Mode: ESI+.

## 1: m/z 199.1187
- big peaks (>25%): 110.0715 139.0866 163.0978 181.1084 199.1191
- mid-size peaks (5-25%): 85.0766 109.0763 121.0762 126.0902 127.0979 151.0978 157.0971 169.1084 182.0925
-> Ion formula C8H15N4O2+; adduct and structure open. (p = 0.99). Observed at 1.1 min.
Fragment ions: 85.0766 C4H9N2+ (C4H6N2O2 lost) | 109.0763 C6H9N2+ (C2H6N2O2 lost) | 110.0715 C5H8N3+ (C3H7NO2 lost) | 121.0762 C7H9N2+ (CH6N2O2 lost) | 127.0979 C5H11N4+ (C3H4O2 lost) | 139.0866 C7H11N2O+ (CH4N2O lost) | 151.0978 C7H11N4+ (CH4O2 lost) | 157.0971 C7H13N2O2+ (CH2N2 lost) | 163.0978 C8H11N4+ (2 H2O lost) | 169.1084 C7H13N4O+ (CH2O lost) | 181.1084 C8H13N4O+ (H2O lost) | 182.0925 C8H12N3O2+ (NH3 lost) | 199.1191 C8H15N4O2+ (precursor)

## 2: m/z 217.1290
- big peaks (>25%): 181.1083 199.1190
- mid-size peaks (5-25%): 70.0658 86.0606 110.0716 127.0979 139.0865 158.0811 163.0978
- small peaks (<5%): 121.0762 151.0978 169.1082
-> Ion formula C8H17N4O3+; adduct and structure open. This ion alone may not settle the call. (p = 0.97). Observed at 1.1 min.
Fragment ions: 70.0658 C4H8N+ (C4H9N3O3 lost) | 86.0606 C4H8NO+ (C4H9N3O2 lost) | 110.0716 C5H8N3+ (C3H9NO3 lost) | 121.0762 C7H9N2+ (CH8N2O3 lost) | 127.0979 C5H11N4+ (C3H6O3 lost) | 139.0865 C7H11N2O+ (CH6N2O2 lost) | 151.0978 C7H11N4+ (CH6O3 lost) | 158.0811 C7H12NO3+ (CH5N3 lost) | 163.0978 C8H11N4+ (3 H2O lost) | 169.1082 C7H13N4O+ (CH4O2 lost) | 181.1083 C8H13N4O+ (2 H2O lost) | 199.1190 C8H15N4O2+ (H2O lost)

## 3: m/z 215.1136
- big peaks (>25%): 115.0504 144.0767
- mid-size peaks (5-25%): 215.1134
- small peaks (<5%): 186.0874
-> Ion C8H15N4O3+, likely [M+H]+ of C8H14N4O3; structure open. (p = 0.92). Observed at 1.1 min.
Fragment ions: 115.0504 C4H7N2O2+ (C4H8N2O lost) | 144.0767 C5H10N3O2+ (C3H5NO lost) | 186.0874 C7H12N3O3+ (CH3N lost) | 215.1134 C8H15N4O3+ (precursor)

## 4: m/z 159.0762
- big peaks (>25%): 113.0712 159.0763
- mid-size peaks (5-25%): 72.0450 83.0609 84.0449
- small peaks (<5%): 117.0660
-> Putatively 5-hydroxyectoine (C6H10N2O3, [M+H]+): N1=C(C)NCC(O)C1C(=O)O. Class: Organic acids and derivatives / Carboxylic acids and derivatives. Observed at 1.1 min.
Fragment ions: 72.0450 C3H6NO+ (C3H5NO2 lost) | 83.0609 C4H7N2+ (C2H4O3 lost) | 84.0449 C4H6NO+ (C2H5NO2 lost) | 113.0712 C5H9N2O+ (CH2O2 lost) | 117.0660 C4H9N2O2+ (C2H2O lost) | 159.0763 C6H11N2O3+ (precursor)

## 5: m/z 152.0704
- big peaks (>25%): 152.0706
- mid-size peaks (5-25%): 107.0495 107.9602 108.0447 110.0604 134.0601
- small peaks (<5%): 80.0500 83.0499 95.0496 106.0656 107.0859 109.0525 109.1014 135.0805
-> Ion formula C8H10NO2+; adduct and structure open. (p = 0.99). Observed at 1.2 min.
Fragment ions: 80.0500 C5H6N+ (C3H4O2 lost) | 83.0499 C5H7O+ (C3H3NO lost) | 95.0496 C6H7O+ (C2H3NO lost) | 106.0656 C7H8N+ (CH2O2 lost) | 107.0495 C7H7O+ (CH3NO lost) | 108.0447 C6H6NO+ (C2H4O lost) | 109.0525 C6H7NO+• | 110.0604 C6H8NO+ (C2H2O lost) | 134.0601 C8H8NO+ (H2O lost) | 152.0706 C8H10NO2+ (precursor)

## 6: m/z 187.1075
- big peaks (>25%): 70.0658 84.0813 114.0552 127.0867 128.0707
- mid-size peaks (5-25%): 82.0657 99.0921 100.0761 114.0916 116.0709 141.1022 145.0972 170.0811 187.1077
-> Ion formula C8H15N2O3+; adduct and structure open. Class: Carboxylic acids and derivatives. (p = 0.99). Observed at 1.2 min.
Fragment ions: 70.0658 C4H8N+ (C4H7NO3 lost) | 82.0657 C5H8N+ (C3H7NO3 lost) | 84.0813 C5H10N+ (C3H5NO3 lost) | 99.0921 C5H11N2+ (C3H4O3 lost) | 100.0761 C5H10NO+ (C3H5NO2 lost) | 114.0552 C5H8NO2+ (C3H7NO lost) | 114.0916 C6H12NO+ (C2H3NO2 lost) | 116.0709 C5H10NO2+ (C3H5NO lost) | 127.0867 C6H11N2O+ (C2H4O2 lost) | 128.0707 C6H10NO2+ (C2H5NO lost) | 141.1022 C7H13N2O+ (CH2O2 lost) | 145.0972 C6H13N2O2+ (C2H2O lost) | 170.0811 C8H12NO3+ (NH3 lost) | 187.1077 C8H15N2O3+ (precursor)

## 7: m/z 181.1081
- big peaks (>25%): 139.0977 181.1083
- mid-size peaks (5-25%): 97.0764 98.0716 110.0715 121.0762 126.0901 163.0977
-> Ion formula C8H13N4O+; adduct and structure open. (p = 1.00). Observed at 1.2 min.
Fragment ions: 97.0764 C5H9N2+ (C3H4N2O lost) | 98.0716 C4H8N3+ (C4H5NO lost) | 110.0715 C5H8N3+ (C3H5NO lost) | 121.0762 C7H9N2+ (CH4N2O lost) | 139.0977 C6H11N4+ (C2H2O lost) | 163.0977 C8H11N4+ (H2O lost) | 181.1083 C8H13N4O+ (precursor)

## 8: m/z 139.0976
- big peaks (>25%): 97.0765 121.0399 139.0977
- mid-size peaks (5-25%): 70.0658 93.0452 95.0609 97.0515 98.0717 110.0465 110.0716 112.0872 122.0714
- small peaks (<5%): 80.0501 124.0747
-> Ion formula C6H11N4+; adduct and structure open. (p = 1.00) May be an in-source fragment of scan 7. Observed at 1.2 min.
Fragment ions: 70.0658 C4H8N+ (C2H3N3 lost) | 80.0501 C5H6N+ (CH5N3 lost) | 93.0452 C5H5N2+ (CH6N2 lost) | 95.0609 C5H7N2+ (CH4N2 lost) | 97.0765 C5H9N2+ (CH2N2 lost) | 98.0717 C4H8N3+ (C2H3N lost) | 110.0716 C5H8N3+ (CH3N lost) | 112.0872 C5H10N3+ (HCN lost) | 122.0714 C6H8N3+ (NH3 lost) | 139.0977 C6H11N4+ (precursor)

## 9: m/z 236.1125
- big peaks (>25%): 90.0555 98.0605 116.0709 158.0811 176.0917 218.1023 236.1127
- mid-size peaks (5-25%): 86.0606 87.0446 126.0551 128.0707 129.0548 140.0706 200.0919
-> Ion C9H18NO6+, likely [M+H]+ of C9H17NO6; structure open. Class: Carboxylic acids and derivatives. (p = 0.99). Observed at 1.2 min.
Fragment ions: 86.0606 C4H8NO+ (C5H10O5 lost) | 87.0446 C4H7O2+ (C5H11NO4 lost) | 90.0555 C3H8NO2+ (C6H10O4 lost) | 98.0605 C5H8NO+ (C4H10O5 lost) | 116.0709 C5H10NO2+ (C4H8O4 lost) | 126.0551 C6H8NO2+ (C3H10O4 lost) | 128.0707 C6H10NO2+ (C3H8O4 lost) | 129.0548 C6H9O3+ (C3H9NO3 lost) | 140.0706 C7H10NO2+ (C2H8O4 lost) | 158.0811 C7H12NO3+ (C2H6O3 lost) | 176.0917 C7H14NO4+ (C2H4O2 lost) | 200.0919 C9H14NO4+ (2 H2O lost) | 218.1023 C9H16NO5+ (H2O lost) | 236.1127 C9H18NO6+ (precursor)

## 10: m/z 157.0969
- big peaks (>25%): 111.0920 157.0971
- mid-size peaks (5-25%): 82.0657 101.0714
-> Ion C7H13N2O2+, likely [M+H]+ of C7H12N2O2; structure open. Class: Carboxylic acids and derivatives. (p = 0.95). Observed at 1.2 min.
Fragment ions: 82.0657 C5H8N+ (C2H5NO2 lost) | 101.0714 C4H9N2O+ (C3H4O lost) | 111.0920 C6H11N2+ (CH2O2 lost) | 157.0971 C7H13N2O2+ (precursor)
Ranked candidates for C7H12N2O2 [M+H]+: 2-ethyl-1,4,5,6-tetrahydropyrimidine-6-carboxylic acid, CCC1=NCCC(C(=O)O)N1 0.39 | 2-[(4-imino-3-methylbutan-2-ylidene)amino]acetic acid, CC(=NCC(=O)O)C(C)C=N 0.03 | none of these 0.58

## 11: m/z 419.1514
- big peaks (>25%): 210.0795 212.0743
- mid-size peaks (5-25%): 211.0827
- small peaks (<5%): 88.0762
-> Ion formula C14H31N2O8S2+; adduct and structure open. (p = 0.97). Observed at 1.3 min.
Fragment ions: 88.0762 C4H10NO+ | 210.0795 C7H16NO4S+ | 212.0743 C10H14NO2S+

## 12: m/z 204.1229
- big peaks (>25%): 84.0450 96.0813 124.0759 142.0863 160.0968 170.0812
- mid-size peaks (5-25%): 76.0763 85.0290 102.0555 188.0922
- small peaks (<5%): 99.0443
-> Ion formula C9H18NO4+; adduct and structure open. Class: Carboxylic acids and derivatives. (p = 1.00). Observed at 1.4 min.
Fragment ions: 76.0763 C3H10NO+ (C6H8O3 lost) | 84.0450 C4H6NO+ (C5H12O3 lost) | 85.0290 C4H5O2+ (C5H13NO2 lost) | 96.0813 C6H10N+ (C3H8O4 lost) | 99.0443 C5H7O2+ (C4H11NO2 lost) | 102.0555 C4H8NO2+ (C5H10O2 lost) | 124.0759 C7H10NO+ (C2H8O3 lost) | 142.0863 C7H12NO2+ (C2H6O2 lost) | 160.0968 C7H14NO3+ (C2H4O lost) | 170.0812 C8H12NO3+ (CH6O lost) | 188.0922 C8H14NO4+ (CH4 lost)

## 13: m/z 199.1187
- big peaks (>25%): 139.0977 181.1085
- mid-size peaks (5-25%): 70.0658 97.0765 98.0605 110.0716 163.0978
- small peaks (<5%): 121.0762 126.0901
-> Ion C8H15N4O2+, likely [M+H]+ of C8H14N4O2; structure open. (p = 0.88). Observed at 1.5 min.
Fragment ions: 70.0658 C4H8N+ (C4H7N3O2 lost) | 97.0765 C5H9N2+ (C3H6N2O2 lost) | 98.0605 C5H8NO+ (C3H7N3O lost) | 110.0716 C5H8N3+ (C3H7NO2 lost) | 121.0762 C7H9N2+ (CH6N2O2 lost) | 139.0977 C6H11N4+ (C2H4O2 lost) | 163.0978 C8H11N4+ (2 H2O lost) | 181.1085 C8H13N4O+ (H2O lost)

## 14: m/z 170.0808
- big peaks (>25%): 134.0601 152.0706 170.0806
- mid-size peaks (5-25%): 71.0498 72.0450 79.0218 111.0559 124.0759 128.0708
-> Ion C8H12NO3+, likely [M+H]+ of C8H11NO3; structure open. (p = 0.96). Observed at 1.6 min.
Fragment ions: 71.0498 C4H7O+ (C4H5NO2 lost) | 72.0450 C3H6NO+ (C5H6O2 lost) | 124.0759 C7H10NO+ (CH2O2 lost) | 128.0708 C6H10NO2+ (C2H2O lost) | 134.0601 C8H8NO+ (2 H2O lost) | 152.0706 C8H10NO2+ (H2O lost) | 170.0806 C8H12NO3+ (precursor)
Ranked candidates for C8H11NO3 [M+H]+: pyridoxine, Cc1ncc(CO)c(CO)c1O 0.35 | 1-[3,4-bis(hydroxymethyl)-1H-pyrrol-2-yl]ethanone, CC(=O)c1[nH]cc(CO)c1CO 0.05 | none of these 0.60

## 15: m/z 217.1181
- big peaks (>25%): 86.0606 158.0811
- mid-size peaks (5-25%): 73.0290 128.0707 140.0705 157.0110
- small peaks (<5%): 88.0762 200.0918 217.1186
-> Ion C9H17N2O4+, likely [M+H]+ of C9H16N2O4; structure open. Class: Carboxylic acids and derivatives. (p = 0.89). Observed at 1.6 min.
Fragment ions: 73.0290 C3H5O2+ (C6H12N2O2 lost) | 86.0606 C4H8NO+ (C5H9NO3 lost) | 88.0762 C4H10NO+ (C5H7NO3 lost) | 128.0707 C6H10NO2+ (C3H7NO2 lost) | 140.0705 C7H10NO2+ (C2H7NO2 lost) | 158.0811 C7H12NO3+ (C2H5NO lost) | 200.0918 C9H14NO4+ (NH3 lost) | 217.1186 C9H17N2O4+ (precursor)

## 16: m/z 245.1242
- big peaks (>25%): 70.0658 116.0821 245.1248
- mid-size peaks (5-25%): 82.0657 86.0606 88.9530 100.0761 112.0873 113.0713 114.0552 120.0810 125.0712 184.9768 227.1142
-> Ion formula C9H17N4O4+; adduct and structure open. (p = 0.99). Observed at 1.6 min.
Fragment ions: 70.0658 C4H8N+ (C5H9N3O4 lost) | 82.0657 C5H8N+ (C4H9N3O4 lost) | 86.0606 C4H8NO+ (C5H9N3O3 lost) | 100.0761 C5H10NO+ (C4H7N3O3 lost) | 112.0873 C5H10N3+ (C4H7NO4 lost) | 113.0713 C5H9N2O+ (C4H8N2O3 lost) | 114.0552 C5H8NO2+ (C4H9N3O2 lost) | 116.0821 C4H10N3O+ (C5H7NO3 lost) | 120.0810 C8H10N+ (CH7N3O4 lost) | 125.0712 C6H9N2O+ (C3H8N2O3 lost) | 227.1142 C9H15N4O3+ (H2O lost) | 245.1248 C9H17N4O4+ (precursor)
Ranked candidates for C9H16N4O4 [M+H]+: N=C(N)NCCC(O)C(C(=O)O)N1CCC1=O 0.11 | none of these 0.89

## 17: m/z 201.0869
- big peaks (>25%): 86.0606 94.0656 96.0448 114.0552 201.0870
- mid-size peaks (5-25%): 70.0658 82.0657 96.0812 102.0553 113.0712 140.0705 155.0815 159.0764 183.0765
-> Ion formula C8H13N2O4+; adduct and structure open. (p = 0.99). Observed at 1.6 min.
Fragment ions: 70.0658 C4H8N+ (C4H5NO4 lost) | 82.0657 C5H8N+ (C3H5NO4 lost) | 86.0606 C4H8NO+ (C4H5NO3 lost) | 94.0656 C6H8N+ (C2H5NO4 lost) | 96.0448 C5H6NO+ (C3H7NO3 lost) | 96.0812 C6H10N+ (C2H3NO4 lost) | 102.0553 C4H8NO2+ (C4H5NO2 lost) | 113.0712 C5H9N2O+ (C3H4O3 lost) | 114.0552 C5H8NO2+ (C3H5NO2 lost) | 140.0705 C7H10NO2+ (CH3NO2 lost) | 155.0815 C7H11N2O2+ (CH2O2 lost) | 159.0764 C6H11N2O3+ (C2H2O lost) | 183.0765 C8H11N2O3+ (H2O lost) | 201.0870 C8H13N2O4+ (precursor)
Ranked candidates for C8H12N2O4 [M+H]+: NC(CC1CN2C(=O)CC2O1)C(=O)O 0.16 | none of these 0.84

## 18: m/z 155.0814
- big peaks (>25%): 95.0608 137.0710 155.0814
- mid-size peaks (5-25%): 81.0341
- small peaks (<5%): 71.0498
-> Ion C7H11N2O2+, likely [M+H]+ of C7H10N2O2; structure open. (p = 0.96). Observed at 1.6 min.
Fragment ions: 71.0498 C4H7O+ (C3H4N2O lost) | 81.0341 C5H5O+ (C2H6N2O lost) | 95.0608 C5H7N2+ (C2H4O2 lost) | 137.0710 C7H9N2O+ (H2O lost) | 155.0814 C7H11N2O2+ (precursor)

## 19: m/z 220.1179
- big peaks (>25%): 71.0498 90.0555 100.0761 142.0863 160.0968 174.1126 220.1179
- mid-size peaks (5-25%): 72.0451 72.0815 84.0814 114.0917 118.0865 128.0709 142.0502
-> Ion C9H18NO5+, likely [M+H]+ of C9H17NO5; structure open. (p = 0.94). Observed at 1.6 min.
Fragment ions: 71.0498 C4H7O+ (C5H11NO4 lost) | 72.0451 C3H6NO+ (C6H12O4 lost) | 72.0815 C4H10N+ (C5H8O5 lost) | 84.0814 C5H10N+ (C4H8O5 lost) | 90.0555 C3H8NO2+ (C6H10O3 lost) | 100.0761 C5H10NO+ (C4H8O4 lost) | 114.0917 C6H12NO+ (C3H6O4 lost) | 118.0865 C5H12NO2+ (C4H6O3 lost) | 128.0709 C6H10NO2+ (C3H8O3 lost) | 142.0502 C6H8NO3+ (C3H10O2 lost) | 142.0863 C7H12NO2+ (C2H6O3 lost) | 160.0968 C7H14NO3+ (C2H4O2 lost) | 174.1126 C8H16NO3+ (CH2O2 lost) | 220.1179 C9H18NO5+ (precursor)
Ranked candidates for C9H17NO5 [M+H]+: pantothenic acid, CC(C)(CO)C(O)C(=O)NCCC(=O)O 0.26 | none of these 0.74

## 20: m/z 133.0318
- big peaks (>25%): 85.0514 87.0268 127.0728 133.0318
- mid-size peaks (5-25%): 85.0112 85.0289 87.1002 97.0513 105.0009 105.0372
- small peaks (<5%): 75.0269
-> Ion C5H9O2S+, likely [M+H]+ of C5H8O2S; structure open. (p = 0.90). Observed at 1.7 min.
Fragment ions: 75.0269 C3H7S+ (C2H2O2 lost) | 85.0112 C4H5S+ (CH4O2 lost) | 85.0289 C4H5O2+ (CH4S lost) | 87.0268 C4H7S+ (CH2O2 lost) | 105.0009 C3H5O2S+ (C2H4 lost) | 105.0372 C4H9OS+ (CO lost) | 133.0318 C5H9O2S+ (precursor)
Ranked candidates for C5H8O2S [M+H]+: 3-methylsulfanyloxolan-2-one, CSC1CCOC1=O 0.49 | C=CCOC(=O)SC (in silico) 0.04 | none of these 0.47

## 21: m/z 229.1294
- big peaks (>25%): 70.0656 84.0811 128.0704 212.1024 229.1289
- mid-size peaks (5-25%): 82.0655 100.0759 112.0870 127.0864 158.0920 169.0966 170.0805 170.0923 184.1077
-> Ion C9H17N4O3+, likely [M+H]+ of C9H16N4O3; structure open. Class: Carboxylic acids and derivatives. (p = 0.77). Observed at 1.7 min.
Fragment ions: 70.0656 C4H8N+ (C5H9N3O3 lost) | 82.0655 C5H8N+ (C4H9N3O3 lost) | 84.0811 C5H10N+ (C4H7N3O3 lost) | 100.0759 C5H10NO+ (C4H7N3O2 lost) | 112.0870 C5H10N3+ (C4H7NO3 lost) | 127.0864 C6H11N2O+ (C3H6N2O2 lost) | 128.0704 C6H10NO2+ (C3H7N3O lost) | 158.0920 C6H12N3O2+ (C3H5NO lost) | 169.0966 C8H13N2O2+ (CH4N2O lost) | 170.0923 C7H12N3O2+ (C2H5NO lost) | 184.1077 C8H14N3O2+ (CH3NO lost) | 212.1024 C9H14N3O3+ (NH3 lost) | 229.1289 C9H17N4O3+ (precursor)

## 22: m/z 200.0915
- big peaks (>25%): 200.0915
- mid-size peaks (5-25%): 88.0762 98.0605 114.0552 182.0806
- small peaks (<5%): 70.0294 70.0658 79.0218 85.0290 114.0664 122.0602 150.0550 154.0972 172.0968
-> Ion formula C9H14NO4+; adduct and structure open. (p = 0.99). Observed at 1.7 min.
Fragment ions: 70.0294 C3H4NO+ (C6H10O3 lost) | 70.0658 C4H8N+ (C5H6O4 lost) | 85.0290 C4H5O2+ (C5H9NO2 lost) | 88.0762 C4H10NO+ (C5H4O3 lost) | 98.0605 C5H8NO+ (C4H6O3 lost) | 114.0552 C5H8NO2+ (C4H6O2 lost) | 122.0602 C7H8NO+ (C2H6O3 lost) | 150.0550 C8H8NO2+ (CH6O2 lost) | 172.0968 C8H14NO3+ (CO lost) | 182.0806 C9H12NO3+ (H2O lost) | 200.0915 C9H14NO4+ (precursor)

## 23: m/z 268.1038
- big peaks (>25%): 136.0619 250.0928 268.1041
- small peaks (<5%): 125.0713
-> Ion C10H14N5O4+, likely [M+H]+ of C10H13N5O4; structure open. (p = 0.99). Observed at 1.8 min.
Fragment ions: 125.0713 C6H9N2O+ (C4H5N3O3 lost) | 136.0619 C5H6N5+ (C5H8O4 lost) | 268.1041 C10H14N5O4+ (precursor)
Ranked candidates for C10H13N5O4 [M+H]+: Adenosine, Nc1ncnc2c1ncn2C1OC(CO)C(O)C1O 0.46 | 5-[(6-aminopurin-9-yl)methyl]oxolane-2,3,4-triol, Nc1ncnc2c1ncn2CC1OC(O)C(O)C1O 0.09 | 5-(6-aminopurin-9-yl)-2,3,4-trihydroxypentanal, Nc1ncnc2c1ncn2CC(O)C(O)C(O)C=O 0.04 | 2-(hydroxymethyl)-5-(7H-purin-6-ylamino)oxolane-3,4-diol, OCC1OC(Nc2ncnc3nc[nH]c23)C(O)C1O 0.04 | none of these 0.37

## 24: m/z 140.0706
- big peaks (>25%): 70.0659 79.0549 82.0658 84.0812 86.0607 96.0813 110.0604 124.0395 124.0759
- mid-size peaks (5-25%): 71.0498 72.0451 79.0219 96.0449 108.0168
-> Ion formula C7H10NO2+; adduct and structure open. (p = 0.97). Observed at 1.8 min.
Fragment ions: 70.0659 C4H8N+ (C3H2O2 lost) | 71.0498 C4H7O+ (C3H3NO lost) | 72.0451 C3H6NO+ (C4H4O lost) | 79.0549 C6H7+ (CH3NO2 lost) | 82.0658 C5H8N+ (C2H2O2 lost) | 84.0812 C5H10N+ (C2O2 lost) | 86.0607 C4H8NO+ (C3H2O lost) | 96.0449 C5H6NO+ (C2H4O lost) | 96.0813 C6H10N+ (CO2 lost) | 110.0604 C6H8NO+ (CH2O lost) | 124.0395 C6H6NO2+ (CH4 lost)

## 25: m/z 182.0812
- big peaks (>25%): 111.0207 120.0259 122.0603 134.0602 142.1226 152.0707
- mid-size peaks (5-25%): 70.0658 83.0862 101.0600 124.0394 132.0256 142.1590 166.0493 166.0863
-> Ion formula C9H12NO3+; adduct and structure open. (p = 0.99). Observed at 1.8 min.
Fragment ions: 70.0658 C4H8N+ (C5H4O3 lost) | 83.0862 C6H11+ (C3HNO3 lost) | 101.0600 C5H9O2+ (C4H3NO lost) | 122.0603 C7H8NO+ (C2H4O2 lost) | 124.0394 C6H6NO2+ (C3H6O lost) | 134.0602 C8H8NO+ (CH4O2 lost) | 152.0707 C8H10NO2+ (CH2O lost) | 166.0493 C8H8NO3+ (CH4 lost)

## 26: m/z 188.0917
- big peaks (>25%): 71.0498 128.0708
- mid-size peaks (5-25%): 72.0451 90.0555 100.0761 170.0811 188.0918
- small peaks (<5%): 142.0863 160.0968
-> Ion C8H14NO4+, likely [M+H]+ of C8H13NO4; structure open. (p = 0.75). Observed at 1.9 min.
Fragment ions: 71.0498 C4H7O+ (C4H7NO3 lost) | 72.0451 C3H6NO+ (C5H8O3 lost) | 90.0555 C3H8NO2+ (C5H6O2 lost) | 100.0761 C5H10NO+ (C3H4O3 lost) | 128.0708 C6H10NO2+ (C2H4O2 lost) | 142.0863 C7H12NO2+ (CH2O2 lost) | 160.0968 C7H14NO3+ (CO lost) | 170.0811 C8H12NO3+ (H2O lost) | 188.0918 C8H14NO4+ (precursor)

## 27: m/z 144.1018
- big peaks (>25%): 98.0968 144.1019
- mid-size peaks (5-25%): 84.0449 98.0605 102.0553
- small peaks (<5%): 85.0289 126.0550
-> Ion formula C7H14NO2+; adduct and structure open. (p = 1.00). Observed at 1.9 min.
Fragment ions: 84.0449 C4H6NO+ (C3H8O lost) | 85.0289 C4H5O2+ (C3H9N lost) | 98.0605 C5H8NO+ (C2H6O lost) | 98.0968 C6H12N+ (CH2O2 lost) | 102.0553 C4H8NO2+ (C3H6 lost) | 144.1019 C7H14NO2+ (precursor)

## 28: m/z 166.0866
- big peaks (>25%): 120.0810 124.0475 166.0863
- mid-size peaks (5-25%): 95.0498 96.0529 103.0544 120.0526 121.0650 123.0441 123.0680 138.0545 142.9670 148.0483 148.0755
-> Ion C9H12NO2+, likely [M+H]+ of C9H11NO2; structure open. (p = 0.94). Observed at 1.9 min.
Fragment ions: 95.0498 C6H7O+ (C3H5NO lost) | 103.0544 C8H7+ (CH5NO2 lost) | 120.0810 C8H10N+ (CH2O2 lost) | 121.0650 C8H9O+ (CH3NO lost) | 123.0441 C7H7O2+ (C2H5N lost) | 123.0680 C7H9NO+• | 138.0545 C7H8NO2+ (C2H4 lost) | 148.0755 C9H10NO+ (H2O lost) | 166.0863 C9H12NO2+ (precursor)
Ranked candidates for C9H11NO2 [M+H]+: Phenylalanine, NC(Cc1ccccc1)C(=O)O 0.15 | none of these 0.85

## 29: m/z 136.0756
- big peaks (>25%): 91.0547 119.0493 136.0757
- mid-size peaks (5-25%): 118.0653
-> Ion formula C8H10NO+; adduct and structure open. (p = 1.00). Observed at 1.9 min.
Fragment ions: 91.0547 C7H7+ (CH3NO lost) | 118.0653 C8H8N+ (H2O lost) | 119.0493 C8H7O+ (NH3 lost) | 136.0757 C8H10NO+ (precursor)

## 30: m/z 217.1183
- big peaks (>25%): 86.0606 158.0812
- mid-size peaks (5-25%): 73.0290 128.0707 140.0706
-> Ion C9H17N2O4+, likely [M+H]+ of C9H16N2O4; structure open. (p = 0.89). Observed at 2.0 min.
Fragment ions: 73.0290 C3H5O2+ (C6H12N2O2 lost) | 86.0606 C4H8NO+ (C5H9NO3 lost) | 128.0707 C6H10NO2+ (C3H7NO2 lost) | 140.0706 C7H10NO2+ (C2H7NO2 lost) | 158.0812 C7H12NO3+ (C2H5NO lost)

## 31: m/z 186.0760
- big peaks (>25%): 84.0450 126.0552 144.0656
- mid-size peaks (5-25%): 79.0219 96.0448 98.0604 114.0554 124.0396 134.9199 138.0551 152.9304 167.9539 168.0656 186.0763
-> Ion formula C8H12NO4+; adduct and structure open. (p = 1.00). Observed at 2.0 min.
Fragment ions: 84.0450 C4H6NO+ (C4H6O3 lost) | 96.0448 C5H6NO+ (C3H6O3 lost) | 98.0604 C5H8NO+ (C3H4O3 lost) | 114.0554 C5H8NO2+ (C3H4O2 lost) | 124.0396 C6H6NO2+ (C2H6O2 lost) | 126.0552 C6H8NO2+ (C2H4O2 lost) | 138.0551 C7H8NO2+ (CH4O2 lost) | 144.0656 C6H10NO3+ (C2H2O lost) | 168.0656 C8H10NO3+ (H2O lost) | 186.0763 C8H12NO4+ (precursor)

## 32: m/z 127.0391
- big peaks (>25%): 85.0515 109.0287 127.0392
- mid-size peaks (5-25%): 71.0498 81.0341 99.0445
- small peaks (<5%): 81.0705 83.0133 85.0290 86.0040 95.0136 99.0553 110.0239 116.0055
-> Ion formula C6H7O3+; adduct and structure open. Class: Phenols. (p = 1.00). Observed at 2.0 min.
Fragment ions: 71.0498 C4H7O+ (C2O2 lost) | 81.0341 C5H5O+ (CH2O2 lost) | 83.0133 C4H3O2+ (C2H4O lost) | 85.0290 C4H5O2+ (C2H2O lost) | 95.0136 C5H3O2+ (CH4O lost) | 99.0445 C5H7O2+ (CO lost) | 109.0287 C6H5O2+ (H2O lost) | 127.0392 C6H7O3+ (precursor)

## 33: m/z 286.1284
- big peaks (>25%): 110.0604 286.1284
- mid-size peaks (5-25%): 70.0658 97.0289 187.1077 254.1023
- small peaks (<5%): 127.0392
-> Ion C13H20NO6+, likely [M+H]+ of C13H19NO6; structure open. (p = 0.95). Observed at 2.0 min.
Fragment ions: 70.0658 C4H8N+ | 97.0289 C5H5O2+ (C8H15NO4 lost) | 110.0604 C6H8NO+ (C7H12O5 lost) | 127.0392 C6H7O3+ (C7H13NO3 lost) | 254.1023 C12H16NO5+ (CH4O lost) | 286.1284 C13H20NO6+ (precursor)
Ranked candidates for C13H19NO6 [M+H]+: COC1C(CO)OC(Oc2ccc(N)cc2)C(O)C1O 0.05 | 2-(4-aminophenoxy)-6-(methoxymethyl)oxane-3,4,5-triol, COCC1OC(Oc2ccc(N)cc2)C(O)C(O)C1O 0.04 | COC1C(O)C(CO)OC(Oc2ccc(N)cc2)C1O 0.04 | none of these 0.87

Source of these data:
MS platform: Q Exactive
Study design: Streptomyces scabiei 87.22 was grown on three media (modified MYM, YMS and OBA) and extracted with ethyl acetate. Medium-only controls were run alongside cultures to separate strain metabolites from medium background.
Extract: ethyl acetate
Run type: medium control
Medium: modified YMS agar
Project: Streptomyces scabiei 87.22 MYMm/YMSm/OBA positive and negative ionization mode
Keywords: plant pathogen Streptomyces scabiei
